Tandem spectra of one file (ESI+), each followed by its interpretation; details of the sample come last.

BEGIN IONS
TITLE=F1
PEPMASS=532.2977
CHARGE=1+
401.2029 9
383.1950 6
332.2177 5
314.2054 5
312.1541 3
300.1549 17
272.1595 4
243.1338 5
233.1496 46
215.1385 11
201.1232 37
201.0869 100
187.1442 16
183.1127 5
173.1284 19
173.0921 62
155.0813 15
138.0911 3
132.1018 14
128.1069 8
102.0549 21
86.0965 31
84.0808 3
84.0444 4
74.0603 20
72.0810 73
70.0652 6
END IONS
Ion C23H42N5O9+, likely [M+H]+ of C23H41N5O9; structure open. Likely class: Carboxylic acids and derivatives. Confidence 1.00. RT 158 s.
Peak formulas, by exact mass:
  70.0652: C4H8N+
  72.0810: C4H10N+
  74.0603: C3H8NO+
  84.0444: C4H6NO+
  86.0965: C5H12N+
  102.0549: C4H8NO2+
  128.1069: C7H14NO+
  132.1018: C6H14NO2+
  155.0813: C7H11N2O2+
  173.0921: C7H13N2O3+
  173.1284: C8H17N2O2+
  183.1127: C9H15N2O2+
  187.1442: C9H19N2O2+
  201.0869: C8H13N2O4+
  201.1232: C9H17N2O3+
  215.1385: C10H19N2O3+
  233.1496: C10H21N2O4+
  243.1338: C11H19N2O4+
  300.1549: C13H22N3O5+
  332.2177: C15H30N3O5+
  401.2029: C17H29N4O7+

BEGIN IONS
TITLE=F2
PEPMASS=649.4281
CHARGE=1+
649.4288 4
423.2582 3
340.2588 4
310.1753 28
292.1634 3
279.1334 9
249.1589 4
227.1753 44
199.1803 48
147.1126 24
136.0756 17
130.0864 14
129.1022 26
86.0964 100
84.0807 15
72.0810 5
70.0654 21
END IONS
Ion C33H57N6O7+, likely [M+H]+ of C33H56N6O7; structure open. Confidence 0.97. RT 166 s.
Peak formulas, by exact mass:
  70.0654: C4H8N+
  72.0810: C4H10N+
  84.0807: C5H10N+
  86.0964: C5H12N+
  129.1022: C6H13N2O+
  130.0864: C6H12NO2+
  136.0756: C8H10NO+
  147.1126: C6H15N2O2+
  199.1803: C11H23N2O+
  227.1753: C12H23N2O2+
  279.1334: C14H19N2O4+
  310.1753: C15H24N3O4+
  340.2588: C18H34N3O3+
  649.4288: C33H57N6O7+ precursor

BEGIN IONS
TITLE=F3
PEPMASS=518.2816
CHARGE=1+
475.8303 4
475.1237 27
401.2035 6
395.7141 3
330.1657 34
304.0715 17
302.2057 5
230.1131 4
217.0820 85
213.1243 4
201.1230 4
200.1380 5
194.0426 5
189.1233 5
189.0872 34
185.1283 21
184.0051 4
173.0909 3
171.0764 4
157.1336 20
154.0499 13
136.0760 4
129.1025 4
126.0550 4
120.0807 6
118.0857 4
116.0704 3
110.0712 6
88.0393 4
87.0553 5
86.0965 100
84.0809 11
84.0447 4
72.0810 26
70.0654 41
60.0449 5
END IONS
Ion C22H40N5O9+, likely [M+H]+ of C22H39N5O9; structure open. Likely class: Carboxylic acids and derivatives. Confidence 0.96. RT 156 s.
Peak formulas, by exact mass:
  60.0449: C2H6NO+
  70.0654: C4H8N+
  72.0810: C4H10N+
  84.0447: C4H6NO+
  84.0809: C5H10N+
  86.0965: C5H12N+
  87.0553: C3H7N2O+
  110.0712: C5H8N3+
  120.0807: C8H10N+
  126.0550: C6H8NO2+
  129.1025: C6H13N2O+
  136.0760: C8H10NO+
  154.0499: C7H8NO3+
  157.1336: C8H17N2O+
  171.0764: C7H11N2O3+
  185.1283: C9H17N2O2+
  189.0872: C7H13N2O4+
  189.1233: C8H17N2O3+
  201.1230: C9H17N2O3+
  217.0820: C8H13N2O5+
  230.1131: C9H16N3O4+
  330.1657: C14H24N3O6+
  401.2035: C17H29N4O7+

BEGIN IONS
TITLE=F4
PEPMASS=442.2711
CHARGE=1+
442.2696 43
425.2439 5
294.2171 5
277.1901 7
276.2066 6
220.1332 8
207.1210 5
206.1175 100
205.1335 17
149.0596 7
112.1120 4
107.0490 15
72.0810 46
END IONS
Ion C25H36N3O4+, likely [M+H]+ of C25H35N3O4; structure open. Likely class: Phenols. Confidence 0.97. RT 166 s.
Peak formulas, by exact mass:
  72.0810: C4H10N+
  107.0490: C7H7O+
  149.0596: C9H9O2+
  205.1335: C12H17N2O+
  206.1175: C12H16NO2+
  220.1332: C13H18NO2+
  276.2066: C16H26N3O+
  277.1901: C16H25N2O2+
  294.2171: C16H28N3O2+
  425.2439: C25H33N2O4+ loss of NH3
  442.2696: C25H36N3O4+ precursor
Chance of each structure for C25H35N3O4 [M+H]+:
  NCCCCN(CCCNC(=O)CCc1ccc(O)cc1)C(=O)CCc1ccc(O)cc1 (in silico): 0.17
  O=C(CCc1ccc(O)cc1)NCCCCNCCCNC(=O)CCc1ccc(O)cc1 (in silico): 0.03
  something else: 0.80

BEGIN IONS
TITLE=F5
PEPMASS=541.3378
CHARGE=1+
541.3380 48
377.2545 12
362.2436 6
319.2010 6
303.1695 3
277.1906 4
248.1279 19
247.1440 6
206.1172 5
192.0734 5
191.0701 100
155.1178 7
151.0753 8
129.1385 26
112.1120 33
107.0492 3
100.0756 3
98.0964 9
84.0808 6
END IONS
Ion C30H45N4O5+, likely [M+H]+ of C30H44N4O5; structure open. Confidence 0.90. RT 156 s.
Peak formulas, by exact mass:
  84.0808: C5H10N+
  98.0964: C6H12N+
  112.1120: C7H14N+
  129.1385: C7H17N2+
  151.0753: C9H11O2+
  155.1178: C8H15N2O+
  191.0701: C11H11O3+
  206.1172: C12H16NO2+
  247.1440: C14H19N2O2+
  248.1279: C14H18NO3+
  277.1906: C16H25N2O2+
  319.2010: C18H27N2O3+
  362.2436: C20H32N3O3+
  377.2545: C20H33N4O3+
  541.3380: C30H45N4O5+ precursor

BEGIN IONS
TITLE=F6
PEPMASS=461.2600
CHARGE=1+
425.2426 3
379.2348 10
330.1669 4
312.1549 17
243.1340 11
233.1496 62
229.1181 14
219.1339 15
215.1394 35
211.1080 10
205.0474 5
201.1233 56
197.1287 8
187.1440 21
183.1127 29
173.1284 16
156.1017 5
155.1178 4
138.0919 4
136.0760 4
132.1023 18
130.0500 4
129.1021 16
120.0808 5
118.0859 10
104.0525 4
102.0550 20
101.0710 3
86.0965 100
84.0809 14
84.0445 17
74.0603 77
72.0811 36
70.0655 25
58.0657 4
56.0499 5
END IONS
Ion C20H37N4O8+, likely [M+H]+ of C20H36N4O8; structure open. Confidence 1.00. RT 147 s.
Peak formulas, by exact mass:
  56.0499: C3H6N+
  70.0655: C4H8N+
  72.0811: C4H10N+
  74.0603: C3H8NO+
  84.0445: C4H6NO+
  84.0809: C5H10N+
  86.0965: C5H12N+
  102.0550: C4H8NO2+
  118.0859: C5H12NO2+
  120.0808: C8H10N+
  129.1021: C6H13N2O+
  132.1023: C6H14NO2+
  136.0760: C8H10NO+
  155.1178: C8H15N2O+
  156.1017: C8H14NO2+
  173.1284: C8H17N2O2+
  183.1127: C9H15N2O2+
  187.1440: C9H19N2O2+
  197.1287: C10H17N2O2+
  201.1233: C9H17N2O3+
  211.1080: C10H15N2O3+
  215.1394: C10H19N2O3+
  219.1339: C9H19N2O4+
  229.1181: C10H17N2O4+
  233.1496: C10H21N2O4+
  243.1340: C11H19N2O4+
  312.1549: C14H22N3O5+
  379.2348: C19H31N4O4+ loss of CH6O4
Chance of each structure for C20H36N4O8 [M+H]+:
  CC(C)CC(NC(=O)C(NC(=O)C(NC(=O)C(N)CCC(=O)O)C(C)C)C(C)O)C(=O)O (in silico): 0.08
  CCC(C)C(NC(=O)C(NC(=O)C(NC(=O)C(N)CCC(=O)O)C(C)C)C(C)O)C(=O)O (in silico): 0.03
  something else: 0.89

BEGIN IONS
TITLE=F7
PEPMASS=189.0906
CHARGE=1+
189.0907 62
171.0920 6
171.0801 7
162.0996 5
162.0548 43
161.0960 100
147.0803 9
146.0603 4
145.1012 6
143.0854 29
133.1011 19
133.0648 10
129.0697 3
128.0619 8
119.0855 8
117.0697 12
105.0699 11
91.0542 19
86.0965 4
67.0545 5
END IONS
The ion is C12H13O2+. Confidence 1.00. RT 165 s.
Peak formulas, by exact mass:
  67.0545: C5H7+
  91.0542: C7H7+ loss of C5H6O2
  105.0699: C8H9+ loss of C4H4O2
  117.0697: C9H9+ loss of C3H4O2
  119.0855: C9H11+ loss of C3H2O2
  133.0648: C9H9O+ loss of C3H4O
  133.1011: C10H13+ loss of C2O2
  143.0854: C11H11+ loss of CH2O2
  145.1012: C11H13+ loss of CO2
  147.0803: C10H11O+ loss of C2H2O
  161.0960: C11H13O+ loss of CO
  171.0801: C12H11O+ loss of H2O
  189.0907: C12H13O2+ precursor
Chance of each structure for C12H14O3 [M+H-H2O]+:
  7-(5-oxocyclopenten-1-yl)hept-5-ynoic acid, O=C(O)CCCC#CCC1=CCCC1=O: 0.07
  9-butylidene-8,10-dioxatricyclo[4.3.1.01,6]dec-4-en-7-one, CCCC=C1OC(=O)C23C=CCCC12O3: 0.03
  something else: 0.90

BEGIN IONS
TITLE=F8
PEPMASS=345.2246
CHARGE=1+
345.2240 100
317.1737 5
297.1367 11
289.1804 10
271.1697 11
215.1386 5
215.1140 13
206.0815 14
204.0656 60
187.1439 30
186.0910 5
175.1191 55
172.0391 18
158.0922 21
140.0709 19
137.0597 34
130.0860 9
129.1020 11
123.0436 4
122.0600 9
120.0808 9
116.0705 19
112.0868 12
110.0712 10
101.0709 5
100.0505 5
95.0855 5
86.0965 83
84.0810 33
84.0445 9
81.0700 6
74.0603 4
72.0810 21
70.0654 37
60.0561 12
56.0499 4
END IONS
Ion C14H29N6O4+, likely [M+H]+ of C14H28N6O4; structure open. Confidence 0.97. RT 155 s.
Peak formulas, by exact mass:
  56.0499: C3H6N+
  70.0654: C4H8N+
  72.0810: C4H10N+
  74.0603: C3H8NO+
  81.0700: C6H9+
  84.0445: C4H6NO+
  84.0810: C5H10N+
  86.0965: C5H12N+
  95.0855: C7H11+
  100.0505: C3H6N3O+
  101.0709: C4H9N2O+
  110.0712: C5H8N3+
  112.0868: C5H10N3+
  116.0705: C5H10NO2+
  120.0808: C8H10N+
  122.0600: C7H8NO+
  123.0436: C7H7O2+
  129.1020: C6H13N2O+
  130.0860: C6H12NO2+
  137.0597: C8H9O2+
  140.0709: C7H10NO2+
  158.0922: C6H12N3O2+
  172.0391: C10H6NO2+
  175.1191: C6H15N4O2+
  187.1439: C9H19N2O2+
  215.1140: C8H15N4O3+
  215.1386: C10H19N2O3+
  345.2240: C14H29N6O4+ precursor

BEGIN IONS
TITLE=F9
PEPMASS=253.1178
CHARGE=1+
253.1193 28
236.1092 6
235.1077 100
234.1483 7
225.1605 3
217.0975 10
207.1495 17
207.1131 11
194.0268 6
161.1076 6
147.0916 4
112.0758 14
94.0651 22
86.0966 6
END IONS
Ion C12H17N2O4+, likely [M+H]+ of C12H16N2O4; structure open. Confidence 0.73. RT 169 s.
Peak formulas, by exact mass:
  86.0966: C5H12N+
  94.0651: C6H8N+
  112.0758: C6H10NO+
  147.0916: C9H11N2+
  161.1076: C10H13N2+ loss of C2H4O4
  207.1131: C11H15N2O2+ loss of CH2O2
  217.0975: C12H13N2O2+ loss of 2 H2O
  235.1077: C12H15N2O3+ loss of H2O
  253.1193: C12H17N2O4+ precursor
Chance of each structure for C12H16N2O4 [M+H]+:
  3-ethyl-2,5-pyrazinedipropanoic acid, CCc1nc(CCC(=O)O)cnc1CCC(=O)O: 0.44
  Cc1nc(CCC(=O)O)c(C)nc1CCC(=O)O: 0.07
  O=C(O)CCCc1cnc(CCCC(=O)O)cn1 (in silico): 0.04
  something else: 0.45

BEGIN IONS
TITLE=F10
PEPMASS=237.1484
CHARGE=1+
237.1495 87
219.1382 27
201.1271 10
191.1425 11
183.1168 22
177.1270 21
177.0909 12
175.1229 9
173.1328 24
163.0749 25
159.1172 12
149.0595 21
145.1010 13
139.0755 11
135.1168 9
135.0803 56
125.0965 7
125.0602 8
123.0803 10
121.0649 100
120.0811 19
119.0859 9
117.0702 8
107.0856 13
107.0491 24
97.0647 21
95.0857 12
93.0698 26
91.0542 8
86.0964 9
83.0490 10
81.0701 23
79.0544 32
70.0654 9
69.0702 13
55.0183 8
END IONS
Level 4: C14H21O3+. RT 148 s.
Peak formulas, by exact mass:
  55.0183: C3H3O+
  69.0702: C5H9+
  79.0544: C6H7+
  81.0701: C6H9+
  83.0490: C5H7O+
  91.0542: C7H7+
  93.0698: C7H9+
  95.0857: C7H11+
  97.0647: C6H9O+
  107.0491: C7H7O+
  107.0856: C8H11+
  117.0702: C9H9+
  119.0859: C9H11+
  121.0649: C8H9O+
  123.0803: C8H11O+
  125.0602: C7H9O2+
  125.0965: C8H13O+
  135.0803: C9H11O+
  135.1168: C10H15+
  139.0755: C8H11O2+ loss of C6H10O
  145.1010: C11H13+ loss of C3H8O3
  149.0595: C9H9O2+ loss of C5H12O
  159.1172: C12H15+ loss of C2H6O3
  163.0749: C10H11O2+ loss of C4H10O
  173.1328: C13H17+ loss of CH2O2 + H2O
  177.0909: C11H13O2+ loss of C3H8O
  177.1270: C12H17O+ loss of C2H4O2
  183.1168: C14H15+ loss of 3 H2O
  191.1425: C13H19O+ loss of CH2O2
  201.1271: C14H17O+ loss of 2 H2O
  219.1382: C14H19O2+ loss of H2O
  237.1495: C14H21O3+ precursor

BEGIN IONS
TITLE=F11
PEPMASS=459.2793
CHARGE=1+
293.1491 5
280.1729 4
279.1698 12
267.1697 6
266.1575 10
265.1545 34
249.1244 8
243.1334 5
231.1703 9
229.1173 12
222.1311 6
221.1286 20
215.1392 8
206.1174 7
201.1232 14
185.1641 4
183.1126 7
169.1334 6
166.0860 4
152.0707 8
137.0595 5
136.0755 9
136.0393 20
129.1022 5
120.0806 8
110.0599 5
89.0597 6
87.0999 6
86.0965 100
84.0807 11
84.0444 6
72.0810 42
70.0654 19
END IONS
Ion C21H39N4O7+, likely [M+H]+ of C21H38N4O7; structure open. Confidence 0.94. RT 163 s.
Peak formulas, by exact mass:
  70.0654: C4H8N+
  72.0810: C4H10N+
  84.0444: C4H6NO+
  84.0807: C5H10N+
  86.0965: C5H12N+
  89.0597: C4H9O2+
  110.0599: C6H8NO+
  120.0806: C8H10N+
  129.1022: C6H13N2O+
  136.0393: C7H6NO2+
  136.0755: C8H10NO+
  137.0595: C8H9O2+
  152.0707: C8H10NO2+
  166.0860: C9H12NO2+
  169.1334: C9H17N2O+
  183.1126: C9H15N2O2+
  185.1641: C10H21N2O+
  201.1232: C9H17N2O3+
  206.1174: C12H16NO2+
  215.1392: C10H19N2O3+
  221.1286: C12H17N2O2+
  229.1173: C10H17N2O4+
  231.1703: C11H23N2O3+
  243.1334: C11H19N2O4+
  249.1244: C13H17N2O3+
  265.1545: C14H21N2O3+
  267.1697: C14H23N2O3+
  279.1698: C15H23N2O3+

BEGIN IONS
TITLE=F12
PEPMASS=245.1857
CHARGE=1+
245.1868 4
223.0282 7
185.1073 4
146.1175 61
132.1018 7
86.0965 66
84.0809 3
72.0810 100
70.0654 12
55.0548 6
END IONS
Ion C12H25N2O3+, likely [M+H]+ of C12H24N2O3; structure open. Confidence 0.99. RT 161 s.
Peak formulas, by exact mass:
  55.0548: C4H7+
  70.0654: C4H8N+
  72.0810: C4H10N+
  86.0965: C5H12N+
  132.1018: C6H14NO2+
  146.1175: C7H16NO2+ loss of C5H9NO
  245.1868: C12H25N2O3+ precursor

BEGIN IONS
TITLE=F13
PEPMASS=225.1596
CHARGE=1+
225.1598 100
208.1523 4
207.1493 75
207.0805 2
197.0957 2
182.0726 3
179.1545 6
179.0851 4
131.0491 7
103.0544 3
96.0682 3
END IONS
Ion C12H21N2O2+, likely [M+H]+ of C12H20N2O2; structure open. Confidence 0.93. RT 147 s.
Peak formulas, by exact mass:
  179.1545: C11H19N2+ loss of CH2O2
  207.1493: C12H19N2O+ loss of H2O
  225.1598: C12H21N2O2+ precursor
Chance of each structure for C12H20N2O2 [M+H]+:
  8-(1-methylimidazol-2-yl)octanoic acid, Cn1ccnc1CCCCCCCC(=O)O: 0.15
  something else: 0.85

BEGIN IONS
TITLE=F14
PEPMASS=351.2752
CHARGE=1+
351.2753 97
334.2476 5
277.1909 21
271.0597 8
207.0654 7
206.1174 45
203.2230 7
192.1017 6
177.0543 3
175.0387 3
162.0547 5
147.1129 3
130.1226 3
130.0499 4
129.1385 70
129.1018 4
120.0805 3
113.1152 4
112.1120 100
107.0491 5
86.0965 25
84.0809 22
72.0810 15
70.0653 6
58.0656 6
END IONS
Ion C19H35N4O2+, likely [M+H]+ of C19H34N4O2; structure open. Likely class: Phenols. Confidence 0.76. RT 156 s.
Peak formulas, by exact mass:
  58.0656: C3H8N+
  70.0653: C4H8N+
  72.0810: C4H10N+
  84.0809: C5H10N+
  86.0965: C5H12N+
  107.0491: C7H7O+
  112.1120: C7H14N+
  129.1018: C6H13N2O+
  129.1385: C7H17N2+
  162.0547: C9H8NO2+
  192.1017: C11H14NO2+
  203.2230: C10H27N4+
  206.1174: C12H16NO2+
  277.1909: C16H25N2O2+ loss of C3H10N2
  334.2476: C19H32N3O2+ loss of NH3
  351.2753: C19H35N4O2+ precursor
Chance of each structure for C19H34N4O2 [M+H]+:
  NCCCNCCCCNCCCNC(=O)CCc1ccc(O)cc1: 0.45
  NCCCNCCCCNCCCNC(=O)CCc1ccccc1O: 0.06
  NCCCNCCCCNCCCNC(=O)CCc1cccc(O)c1: 0.05
  something else: 0.44

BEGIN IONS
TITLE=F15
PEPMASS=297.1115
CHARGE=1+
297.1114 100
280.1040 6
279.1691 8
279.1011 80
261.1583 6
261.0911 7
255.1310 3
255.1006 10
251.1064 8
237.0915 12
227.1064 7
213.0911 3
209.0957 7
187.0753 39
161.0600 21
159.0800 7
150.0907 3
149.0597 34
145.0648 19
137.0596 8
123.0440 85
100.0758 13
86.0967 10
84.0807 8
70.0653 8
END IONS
Precursor ion composition C18H17O4+; no structure assigned. RT 159 s.
Peak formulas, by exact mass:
  123.0440: C7H7O2+
  137.0596: C8H9O2+
  145.0648: C10H9O+
  149.0597: C9H9O2+
  159.0800: C11H11O+
  161.0600: C10H9O2+
  187.0753: C12H11O2+
  209.0957: C15H13O+ loss of C3H4O3
  227.1064: C15H15O2+ loss of C3H2O2
  237.0915: C16H13O2+ loss of C2H4O2
  251.1064: C17H15O2+ loss of CH2O2
  255.1006: C16H15O3+ loss of C2H2O
  261.0911: C18H13O2+ loss of 2 H2O
  279.1011: C18H15O3+ loss of H2O
  297.1114: C18H17O4+ precursor

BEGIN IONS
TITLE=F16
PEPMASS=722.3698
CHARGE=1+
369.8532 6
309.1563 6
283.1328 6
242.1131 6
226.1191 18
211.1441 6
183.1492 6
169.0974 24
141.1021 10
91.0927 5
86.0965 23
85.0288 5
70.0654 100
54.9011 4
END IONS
The ion is C33H52N7O11+. Confidence 0.93. RT 144 s.
Peak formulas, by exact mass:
  70.0654: C4H8N+
  85.0288: C4H5O2+
  86.0965: C5H12N+
  141.1021: C7H13N2O+
  169.0974: C8H13N2O2+
  183.1492: C10H19N2O+
  211.1441: C11H19N2O2+
  226.1191: C10H16N3O3+
  242.1131: C10H16N3O4+
  283.1328: C18H19O3+
  309.1563: C14H21N4O4+

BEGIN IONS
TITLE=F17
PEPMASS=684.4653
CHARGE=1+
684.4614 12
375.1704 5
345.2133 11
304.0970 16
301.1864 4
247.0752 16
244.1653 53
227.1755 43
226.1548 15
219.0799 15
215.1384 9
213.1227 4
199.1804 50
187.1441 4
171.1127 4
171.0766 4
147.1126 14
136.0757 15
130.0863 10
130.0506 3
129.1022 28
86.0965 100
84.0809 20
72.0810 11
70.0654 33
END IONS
Ion C33H62N7O8+, likely [M+H]+ of C33H61N7O8; structure open. Confidence 0.96. RT 154 s.
Peak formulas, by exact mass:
  70.0654: C4H8N+
  72.0810: C4H10N+
  84.0809: C5H10N+
  86.0965: C5H12N+
  129.1022: C6H13N2O+
  130.0863: C6H12NO2+
  136.0757: C8H10NO+
  147.1126: C6H15N2O2+
  171.1127: C8H15N2O2+
  199.1804: C11H23N2O+
  213.1227: C10H17N2O3+
  215.1384: C10H19N2O3+
  219.0799: C16H11O+
  226.1548: C11H20N3O2+
  227.1755: C12H23N2O2+
  244.1653: C11H22N3O3+
  247.0752: C17H11O2+
  304.0970: C19H14NO3+
  345.2133: C15H29N4O5+
  375.1704: C23H23N2O3+
  684.4614: C33H62N7O8+ precursor

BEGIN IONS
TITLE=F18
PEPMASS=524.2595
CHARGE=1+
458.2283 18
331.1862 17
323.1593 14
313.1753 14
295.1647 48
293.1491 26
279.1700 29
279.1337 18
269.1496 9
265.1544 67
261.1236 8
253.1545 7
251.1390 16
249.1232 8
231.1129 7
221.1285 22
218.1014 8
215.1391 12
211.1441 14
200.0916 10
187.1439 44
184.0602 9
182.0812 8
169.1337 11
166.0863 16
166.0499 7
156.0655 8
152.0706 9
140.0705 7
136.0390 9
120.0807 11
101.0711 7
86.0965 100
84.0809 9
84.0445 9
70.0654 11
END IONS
The ion is C25H38N3O9+. This ion alone may not settle the call. Confidence 0.92. RT 163 s.
Peak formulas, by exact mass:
  70.0654: C4H8N+
  84.0445: C4H6NO+
  84.0809: C5H10N+
  86.0965: C5H12N+
  101.0711: C4H9N2O+
  120.0807: C8H10N+
  136.0390: C7H6NO2+
  140.0705: C7H10NO2+
  152.0706: C8H10NO2+
  156.0655: C7H10NO3+
  166.0499: C8H8NO3+
  166.0863: C9H12NO2+
  169.1337: C9H17N2O+
  182.0812: C9H12NO3+
  184.0602: C8H10NO4+
  187.1439: C9H19N2O2+
  200.0916: C9H14NO4+
  211.1441: C11H19N2O2+
  215.1391: C10H19N2O3+
  218.1014: C9H16NO5+
  221.1285: C12H17N2O2+
  231.1129: C13H15N2O2+
  249.1232: C13H17N2O3+
  251.1390: C13H19N2O3+
  253.1545: C13H21N2O3+
  261.1236: C14H17N2O3+
  265.1544: C14H21N2O3+
  269.1496: C13H21N2O4+
  279.1337: C14H19N2O4+
  279.1700: C15H23N2O3+
  293.1491: C15H21N2O4+
  295.1647: C15H23N2O4+
  313.1753: C15H25N2O5+
  323.1593: C16H23N2O5+
  331.1862: C15H27N2O6+
  458.2283: C24H32N3O6+ loss of CH6O3

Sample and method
Species: Homo sapiens
MS platform: Q Exactive
Preparation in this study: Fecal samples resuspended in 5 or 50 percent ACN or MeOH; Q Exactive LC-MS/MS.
Extract: 50% acetonitrile
Material: feces
Study: Fecal characterization test dataset
Keywords: feces
Accession: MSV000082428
